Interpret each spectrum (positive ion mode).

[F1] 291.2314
149.1332 [999] = C11H17+; 107.0885 [496];
135.1182 [477] = C10H15+; 109.1038 [325];
121.1039 [311]; 221.1535 [224] = C14H21O2+;
209.1546 [215] = C13H21O2+; 133.1031 [213];
161.1337 [205] = C12H17+; 123.1194 [200];
235.1710 [152] = C15H23O2+; 175.1504 [148];
147.1174 [147] = C11H15+; 105.0716 [144];
95.0894 [141]; 291.2339 [141] = C19H31O2+ (precursor);
173.1336 [138] = C13H17+; 119.0873 [124]
-> Ion formula C19H31O2+; adduct and structure open. Estimated probability 1.00. Retention 5.5 min.

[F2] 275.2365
149.1339 [999] = C11H17+; 107.0884 [595];
135.1174 [512] = C10H15+; 121.1030 [426];
109.1023 [421] = C8H13+; 95.0884 [278];
147.1170 [246] = C11H15+; 163.1491 [237] = C12H19+;
119.0843 [203]; 177.1633 [173];
161.1339 [167] = C12H17+; 189.1653 [124] = C14H21+;
173.1326 [121] = C13H17+; 133.1033 [116];
105.0743 [106]; 203.1814 [88] = C15H23+;
229.1945 [74]; 131.0865 [74] = C10H11+
-> Ion formula C19H31O+; adduct and structure open. Estimated probability 1.00. Retention 5.7 min.
Candidates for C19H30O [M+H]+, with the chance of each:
  Androstenol, CC12C=CCC1C1CCC3CC(O)CCC3(C)C1CC2, p=0.40
  something else, p=0.60

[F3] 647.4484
247.1304 [999] = C13H20NaO3+; 335.2184 [430];
207.0993 [420] = C10H16NaO3+; 317.2074 [157];
248.1337 [134]; 195.0997 [99] = C9H16NaO3+;
318.2145 [97]; 175.1095 [92] = C10H16NaO+;
336.2234 [85]; 219.1357 [53] = C12H20NaO2+;
208.1030 [47]; 206.1289 [26];
246.1213 [22]
-> Ion formula C36H64NaO8+; adduct and structure open. Estimated probability 0.93. Retention 6.2 min.

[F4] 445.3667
191.1070 [999] = C12H15O2+; 287.1979 [850];
427.3584 [683] = C29H47O2+; 409.3509 [585] = C29H45O+;
173.0963 [562] = C12H13O+; 175.1131 [552] = C12H15O+;
107.0889 [454]; 428.3531 [300];
251.1826 [298]; 135.0833 [277];
221.1193 [270] = C13H17O3+; 135.1167 [259] = C10H15+;
215.1404 [259]; 163.1487 [254] = C12H19+;
109.1024 [249] = C8H13+; 157.1016 [240] = C12H13+;
269.1910 [240]; 119.0870 [221] = C9H11+
-> Ion formula C29H49O3+; adduct and structure open. Estimated probability 1.00. Retention 7.6 min.

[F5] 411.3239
191.1076 [999] = C12H15O2+; 173.0970 [986] = C12H13O+;
175.1116 [192] = C12H15O+; 393.3123 [156];
215.1435 [147] = C15H19O+; 192.1093 [116];
174.0979 [100]; 269.1854 [70];
177.1631 [63]; 213.1284 [59] = C15H17O+;
189.0934 [56]; 145.1041 [55];
189.1272 [53] = C13H17O+; 187.1095 [50];
157.0997 [47]; 159.0827 [46];
147.0794 [44]; 201.1294 [44] = C14H17O+
-> Likely formula C28H42O2 ([M+H]+, ion C28H43O2+). Estimated probability 0.95. Retention 7.8 min.
Candidates, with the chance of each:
  C=C(CCC(C)C1CCC2C3=C(CCC21C)C1(C)CCC(O)CC1=CC3=O)C(C)C as [M+H]+ (in silico), p=0.18
  Ergosterol peroxide, CC(C)C(C)C=CC(C)C1CCC2C1(C)CCC1C23C=CC2(CC(O)CCC12C)OO3 as [M+H-H2O]+, p=0.13
  something else, p=0.69

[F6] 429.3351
175.1122 [999] = C12H15O+; 173.0973 [855] = C12H13O+;
191.1070 [823] = C12H15O2+; 187.1124 [620] = C13H15O+;
107.0889 [597]; 393.3127 [573];
145.1025 [495] = C11H13+; 161.1333 [490] = C12H17+;
147.1183 [482] = C11H15+; 429.3370 [458] = C28H45O3+ (precursor);
411.3218 [455]; 161.0965 [450] = C11H13O+;
163.1499 [432] = C12H19+; 149.1327 [432] = C11H17+;
133.1024 [431] = C10H13+; 159.1179 [399] = C12H15+;
187.1490 [382] = C14H19+; 109.1045 [365]
-> Likely formula C28H44O3 ([M+H]+, ion C28H45O3+). Estimated probability 0.77. Retention 8.1 min.
Candidates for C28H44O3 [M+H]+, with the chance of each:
  Ergosterol peroxide, CC(C)C(C)C=CC(C)C1CCC2C1(C)CCC1C23C=CC2(CC(O)CCC12C)OO3, p=0.30
  CC(C)CC=CC(C)C1CCC2C1(C)CCC1C23C=CC2(CC(C)(O)CCC12C)OO3, p=0.09
  CC(C)C(C)C=CC(C)C1CCC2(C)C1CCC1C3(C)CCC(O)CC34C=CC12OO4, p=0.04
  something else, p=0.57

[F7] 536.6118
536.6120 [999] = C37H78N+ (precursor); 284.3318 [35] = C19H42N+;
534.5948 [19]
-> Ion formula C37H78N+; adduct and structure open. Class: Organonitrogen compounds. Estimated probability 0.99. Retention 8.2 min.
Candidates, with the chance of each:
  heptadecyl-dimethyl-octadecylazanium, CCCCCCCCCCCCCCCCCC[N+](C)(C)CCCCCCCCCCCCCCCCC as [M]+, p=0.30
  N-methyl-N-octadecyloctadecan-1-amine, CCCCCCCCCCCCCCCCCCN(C)CCCCCCCCCCCCCCCCCC as [M+H]+, p=0.27
  something else, p=0.43

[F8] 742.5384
601.5184 [999] = C39H69O4+; 603.5332 [595];
602.5221 [423]; 604.5346 [241];
265.2531 [129] = C18H33O+; 263.2386 [94] = C18H31O+;
184.0741 [83] = C5H15NO4P+; 135.1180 [70] = C10H15+;
339.2879 [69]; 95.0893 [67];
306.2783 [66]; 109.1037 [64];
308.2946 [64] = C20H38NO+; 337.2739 [51] = C21H37O3+;
123.1191 [43]; 121.1028 [39];
245.2240 [38]; 274.2535 [35]
-> Ion formula C41H77NO8P+; adduct and structure open. Class: Glycerophospholipids. Estimated probability 0.99. Retention 8.3 min.

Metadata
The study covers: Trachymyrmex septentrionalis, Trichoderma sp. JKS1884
Instrument: maXis
This injection: material: fungus garden; treatment: untreated (dry); extract: dichloromethane:methanol 2:1; time: day 4
Dataset: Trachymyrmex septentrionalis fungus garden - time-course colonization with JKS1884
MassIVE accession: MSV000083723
